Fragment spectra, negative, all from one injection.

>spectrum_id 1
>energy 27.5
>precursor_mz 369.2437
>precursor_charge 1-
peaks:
133.1027:0.022
163.1131:1.000 (C11H15O-)
164.1165:0.054
179.1080:0.212 (C11H15O2-)
193.1236:0.238 (C12H17O2-)
194.1271:0.022
337.2177:0.120 (C23H29O2- (loss of CH4O))
369.2437:0.798 (C24H33O3- precursor)
Annotation: Likely formula C24H34O3 ([M-H]-, ion C24H33O3-). Class: Benzene and substituted derivatives. (p = 0.99).

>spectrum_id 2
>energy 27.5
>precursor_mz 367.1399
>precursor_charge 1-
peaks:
59.0138:0.158 (C2H3O2-)
71.0139:0.125 (C3H3O2-)
73.0295:0.050 (C3H5O2-)
85.0296:0.051 (C4H5O2-)
89.0244:0.057 (C3H5O3-)
101.0245:0.120 (C4H5O3-)
113.0245:0.051 (C5H5O3-)
147.0455:0.042 (C9H7O2-)
186.0688:0.384 (C12H10O2-•)
187.0765:0.212 (C12H11O2-)
204.0793:1.000 (C12H12O3-•)
205.0868:0.413 (C12H13O3-)
229.0879:0.044 (C14H13O3-)
235.1188:0.175 (C10H19O6-)
Annotation: Likely formula C18H24O8 ([M-H]-, ion C18H23O8-). (p = 0.99).
Candidates for C18H24O8 [M-H]-, with the chance of each: 0.30 CC=CC=Cc1c(OC2OC(CO)C(O)C(O)C2O)ccc(O)c1CO; 0.70 not listed

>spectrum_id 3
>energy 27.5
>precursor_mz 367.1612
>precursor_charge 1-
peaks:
59.0138:0.979 (C2H3O2-)
71.0139:0.766 (C3H3O2-)
73.0295:0.261 (C3H5O2-)
83.0139:0.153 (C4H3O2-)
85.0296:0.342 (C4H5O2-)
89.0246:0.369 (C3H5O3-)
99.0089:0.096 (C4H3O3-)
101.0245:0.761 (C4H5O3-)
113.0246:0.264 (C5H5O3-)
131.0352:0.288 (C5H7O4-)
161.0458:0.203 (C6H9O5-)
204.0792:0.154 (C12H12O3-•)
235.1188:1.000 (C10H19O6-)
367.1610:0.743 (C15H27O10- precursor)
Annotation: The ion is C15H27O10-. (p = 1.00).

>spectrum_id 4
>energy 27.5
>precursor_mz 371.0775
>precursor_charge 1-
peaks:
109.0296:0.184 (C6H5O2-)
145.0297:0.364 (C9H5O2-)
146.0376:0.343 (C9H6O2-•)
158.0375:0.048
173.0245:0.131
190.0273:0.166 (C10H6O4-•)
204.0427:0.050
205.0507:1.000 (C11H9O4-)
206.0540:0.051
217.0506:0.144 (C12H9O4-)
229.0141:0.065
267.0664:0.070 (C16H11O4-)
295.0617:0.090 (C17H11O5- (loss of C2H4O3))
327.0874:0.203 (C18H15O6- (loss of CO2))
Annotation: Likely formula C19H16O8 ([M-H]-, ion C19H15O8-). (p = 0.98).
Candidates for C19H16O8 [M-H]-, with the chance of each: 0.07 COC(=O)C1OC(=O)C(=Cc2ccc(O)c(O)c2)C1c1ccc(O)c(O)c1; 0.07 COC(=O)C1C(=Cc2ccc(O)c(O)c2)C(=O)OC1c1ccc(O)c(O)c1 (in silico); 0.86 not listed

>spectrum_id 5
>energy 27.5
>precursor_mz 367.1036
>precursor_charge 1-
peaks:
59.0138:0.021 (C2H3O2- acetate or sugar cross-ring ion)
85.0296:0.082 (C4H5O2-)
87.0088:0.035 (C3H3O3-)
93.0346:0.072 (C6H5O-)
127.0402:0.022 (C6H7O3-)
134.0374:0.038
145.0297:0.050
173.0457:0.030 (C7H9O5- from *C1CC(O)(C(=O)O)CC(O)C1O)
191.0562:1.000 (C7H11O6- quinate)
192.0598:0.038
367.1038:0.025 (C17H19O9- precursor)
Annotation: [M-H]- of 3-O-Feruloylquinic acid (C17H20O9); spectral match. COc1cc(C=CC(=O)OC2CC(O)(C(=O)O)CC(O)C2O)ccc1O. Belongs to Organic oxygen compounds > Organooxygen compounds.

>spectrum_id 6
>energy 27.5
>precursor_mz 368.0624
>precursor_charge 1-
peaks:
59.0137:0.029
61.9883:1.000
144.0457:0.162 (C9H6NO-)
146.0245:0.048
158.0618:0.030
204.0672:0.020
Annotation: Level 4: C15H14NO10-.

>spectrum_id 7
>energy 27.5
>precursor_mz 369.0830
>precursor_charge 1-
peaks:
61.9884:0.178
67.0190:0.113 (C4H3O-)
85.0296:0.125 (C4H5O2-)
87.0088:0.183 (C3H3O3-)
93.0347:0.760 (C6H5O-)
111.0452:0.110 (C6H7O2-)
133.0298:0.820 (C8H5O2-)
135.0455:0.111 (C8H7O2-)
173.0458:0.716 (C7H9O5-)
177.0196:0.143 (C9H5O4-)
191.0565:1.000 (C7H11O6-)
195.0302:0.168 (C9H7O5-)
215.0564:0.150 (C9H11O6-)
351.0727:0.197 (C16H15O9- (loss of H2O))
Annotation: The ion is C16H17O10-. Class: Organooxygen compounds. (p = 1.00).

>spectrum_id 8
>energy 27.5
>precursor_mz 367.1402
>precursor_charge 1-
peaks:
59.0138:0.184 (C2H3O2-)
121.0297:0.048 (C7H5O2-)
149.0246:0.062 (C8H5O3-)
150.0324:0.084
159.0453:0.193 (C10H7O2-)
161.0246:0.060 (C9H5O3-)
172.0532:0.160 (C11H8O2-•)
175.0765:0.046 (C11H11O2-)
187.0766:0.440 (C12H11O2-)
189.0560:0.039
204.0793:0.161 (C12H12O3-•)
205.0870:1.000 (C12H13O3-)
206.0461:0.100
206.0904:0.064
Annotation: Likely formula C18H24O8 ([M-H]-, ion C18H23O8-). (p = 0.98).

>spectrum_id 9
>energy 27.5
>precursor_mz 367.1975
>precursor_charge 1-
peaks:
59.0139:1.000 (C2H3O2-)
71.0139:0.044 (C3H3O2-)
85.0296:0.065 (C4H5O2-)
93.0347:0.071 (C6H5O-)
101.0246:0.048 (C4H5O3-)
111.0090:0.284 (C5H3O3-)
119.0504:0.029
145.0294:0.049 (C9H5O2-)
154.9985:0.041
161.0456:0.028
173.0095:0.068 (C6H5O6-)
173.0455:0.044 (C7H9O5-)
191.0559:0.043 (C7H11O6-)
307.1765:0.089 (C14H27O7- (loss of C2H4O2))
Annotation: Best formula C15H30O7 as [M+HCOO]-; not identified further.

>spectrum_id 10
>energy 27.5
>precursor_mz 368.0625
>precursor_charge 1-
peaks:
59.0139:0.044 (C2H3O2-)
61.9883:1.000
71.0139:0.036
85.0297:0.040 (C4H5O2-)
87.0089:0.054 (C3H3O3-)
93.0347:0.175 (C6H5O-)
105.0345:0.024
111.0452:0.029
133.0298:0.152 (C8H5O2-)
173.0455:0.141 (C7H9O5-)
177.0198:0.025
191.0562:0.194
195.0300:0.024
351.0723:0.033
Annotation: Precursor ion composition C15H14NO10-; no structure assigned.

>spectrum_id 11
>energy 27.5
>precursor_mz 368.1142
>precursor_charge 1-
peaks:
189.0431:0.047
202.0512:0.489 (C11H8NO3-)
203.0568:0.036
214.0514:0.064 (C12H8NO3-)
215.0594:0.047
264.0666:0.057 (C16H10NO3-)
306.0776:0.111 (C18H12NO4- (loss of C2H6O2))
308.0567:0.128 (C17H10NO5- (loss of C3H8O))
322.0721:0.100 (C18H12NO5- (loss of C2H6O))
323.0800:0.603 (C18H13NO5-•)
324.0846:0.083
338.1039:0.474 (C19H16NO5- (loss of CH2O))
339.1071:0.057
368.1142:1.000 (C20H18NO6- precursor)
Annotation: Likely formula C20H19NO6 ([M-H]-, ion C20H18NO6-). (p = 0.98).

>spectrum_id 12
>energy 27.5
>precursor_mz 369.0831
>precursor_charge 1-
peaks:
61.9883:0.122
67.0190:0.116 (C4H3O-)
85.0297:0.110 (C4H5O2-)
87.0088:0.176 (C3H3O3-)
93.0347:0.718 (C6H5O-)
111.0453:0.108 (C6H7O2-)
133.0298:0.758 (C8H5O2-)
173.0457:0.627 (C7H9O5-)
177.0195:0.143 (C9H5O4-)
191.0564:1.000 (C7H11O6-)
195.0300:0.159 (C9H7O5-)
215.0563:0.110 (C9H11O6-)
351.0724:0.147 (C16H15O9- (loss of H2O))
369.0822:0.098 (C16H17O10- precursor)
Annotation: The ion is C16H17O10-. Class: Organooxygen compounds. (p = 1.00).

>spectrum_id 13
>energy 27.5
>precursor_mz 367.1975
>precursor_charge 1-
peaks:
59.0138:1.000 (C2H3O2-)
71.0139:0.051 (C3H3O2-)
85.0296:0.075 (C4H5O2-)
93.0347:0.040
101.0246:0.044 (C4H5O3-)
111.0089:0.318
134.0375:0.029
154.9990:0.044
161.0454:0.029 (C6H9O5-)
173.0092:0.081
173.0459:0.039
191.0566:0.036
206.0456:0.028
307.1766:0.082 (C14H27O7- (loss of C2H4O2))
Annotation: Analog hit: 2-(hydroxymethyl)-6-(3-hydroxy-6-methylheptoxy)oxane-3,4,5-triol | CC(C)CCC(O)CCOC1OC(CO)C(O)C(O)C1O | [M+HCOO]- | delta +14.0157 | +CH2. (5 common, 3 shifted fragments) Likely C15H30O7, observed as [M+HCOO]-. The formula is firmer than the structure. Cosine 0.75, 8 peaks.

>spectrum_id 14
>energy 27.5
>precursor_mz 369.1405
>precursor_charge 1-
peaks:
59.0139:1.000 (C2H3O2-)
71.0139:0.400 (C3H3O2-)
73.0294:0.039
83.0140:0.037
89.0246:0.043 (C3H5O3-)
101.0246:0.063 (C4H5O3-)
113.0244:0.045 (C5H5O3-)
133.0299:0.087 (C8H5O2-)
133.0508:0.573 (C5H9O4-)
161.0456:0.063 (C6H9O5-)
187.0613:0.064 (C8H11O5-)
191.0568:0.038
249.0987:0.088 (C10H17O7-)
277.0926:0.162 (C11H17O8- (loss of C3H8O3))
Annotation: The ion is C14H25O11-. (p = 0.99).

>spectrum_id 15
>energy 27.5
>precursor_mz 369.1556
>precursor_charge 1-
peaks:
117.0347:0.074 (C8H5O-)
121.0297:0.101 (C7H5O2-)
122.0377:0.059
134.0376:0.064
145.0296:0.225 (C9H5O2-)
146.0377:0.148 (C9H6O2-•)
151.0403:0.108 (C8H7O3-)
174.0687:0.244 (C11H10O2-•)
189.0924:0.280 (C12H13O2-)
205.0872:0.117 (C12H13O3-)
206.0950:0.270 (C12H14O3-•)
207.1028:1.000 (C12H15O3-)
208.1061:0.068
285.0407:0.192
Annotation: Likely formula C18H26O8 ([M-H]-, ion C18H25O8-). (p = 0.99).

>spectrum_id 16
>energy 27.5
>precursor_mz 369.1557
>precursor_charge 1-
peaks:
108.0219:0.045
121.0298:0.075 (C7H5O2-)
122.0375:0.064
123.0456:0.043 (C7H7O2-)
134.0379:0.042
146.0378:0.114 (C9H6O2-•)
151.0403:0.098 (C8H7O3-)
174.0688:0.244 (C11H10O2-•)
177.0923:0.059 (C11H13O2-)
189.0923:0.280 (C12H13O2-)
205.0873:0.109 (C12H13O3-)
206.0950:0.272 (C12H14O3-•)
207.1029:1.000 (C12H15O3-)
208.1068:0.064
Annotation: Likely formula C18H26O8 ([M-H]-, ion C18H25O8-). (p = 0.99).

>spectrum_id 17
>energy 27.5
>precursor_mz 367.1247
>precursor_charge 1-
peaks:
59.0139:0.284 (C2H3O2-)
61.9884:0.039
71.0139:0.042 (C3H3O2-)
113.0246:0.215 (C5H5O3-)
145.0509:0.145 (C6H9O4-)
147.0447:0.036
159.0453:0.042 (C10H7O2-)
172.0533:0.057
186.0688:0.305 (C12H10O2-•)
187.0766:0.222 (C12H11O2-)
204.0793:1.000 (C12H12O3-•)
205.0869:0.713 (C12H13O3-)
206.0904:0.041
247.0981:0.036
Annotation: Precursor ion composition C14H23O11-; no structure assigned.

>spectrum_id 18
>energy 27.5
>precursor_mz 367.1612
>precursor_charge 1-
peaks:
59.0138:0.968 (C2H3O2-)
71.0139:0.709 (C3H3O2-)
73.0296:0.268 (C3H5O2-)
85.0296:0.343 (C4H5O2-)
89.0245:0.345 (C3H5O3-)
101.0245:0.729 (C4H5O3-)
113.0246:0.246 (C5H5O3-)
131.0352:0.269 (C5H7O4-)
134.0376:0.526 (C8H6O2-•)
161.0457:0.217 (C6H9O5-)
193.0508:0.564 (C10H9O4-)
204.0795:0.339 (C12H12O3-•)
235.1189:1.000 (C10H19O6-)
367.1614:0.623 (C15H27O10- precursor)
Annotation: The ion is C15H27O10-. (p = 1.00).

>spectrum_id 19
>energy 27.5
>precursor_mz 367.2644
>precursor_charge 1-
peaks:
149.0974:0.810 (C10H13O-)
150.1006:0.041
205.1599:0.821 (C14H21O-)
206.1631:0.065
367.2643:1.000 (C25H35O2- precursor)
Annotation: Likely formula C25H36O2 ([M-H]-, ion C25H35O2-). Class: Benzene and substituted derivatives. (p = 1.00).
Candidates for C25H36O2 [M-H]-, with the chance of each: 0.18 CC(C)(C)CC(C)(C)c1ccc(O)c(Cc2cc(C(C)(C)C)ccc2O)c1 (in silico); 0.04 CC(C)(C)c1cc(Cc2cccc(C(C)(C)C)c2O)c(O)c(C(C)(C)C)c1; 0.03 CC(C)(C)c1ccc(O)c(Cc2cc(C(C)(C)C)cc(C(C)(C)C)c2O)c1 (in silico); 0.75 not listed

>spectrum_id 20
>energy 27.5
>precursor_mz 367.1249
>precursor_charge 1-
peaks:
59.0138:0.233 (C2H3O2-)
71.0139:0.366 (C3H3O2-)
75.0088:0.268 (C2H3O3-)
85.0296:0.131 (C4H5O2-)
85.0660:1.000 (C5H9O-)
99.0089:0.331 (C4H3O3-)
113.0610:0.185 (C6H9O2-)
115.0402:0.180 (C5H7O3-)
129.0195:0.311 (C5H5O4-)
177.0406:0.511 (C6H9O6-)
189.0771:0.111 (C8H13O5-)
191.0564:0.342 (C7H11O6-)
195.0511:0.108 (C6H11O7-)
367.1247:0.416 (C14H23O11- precursor)
Annotation: Likely formula C14H24O11 ([M-H]-, ion C14H23O11-). (p = 0.98).

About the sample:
Species named by the depositors: Clematis chinensis
Instrument: Q Exactive
Project: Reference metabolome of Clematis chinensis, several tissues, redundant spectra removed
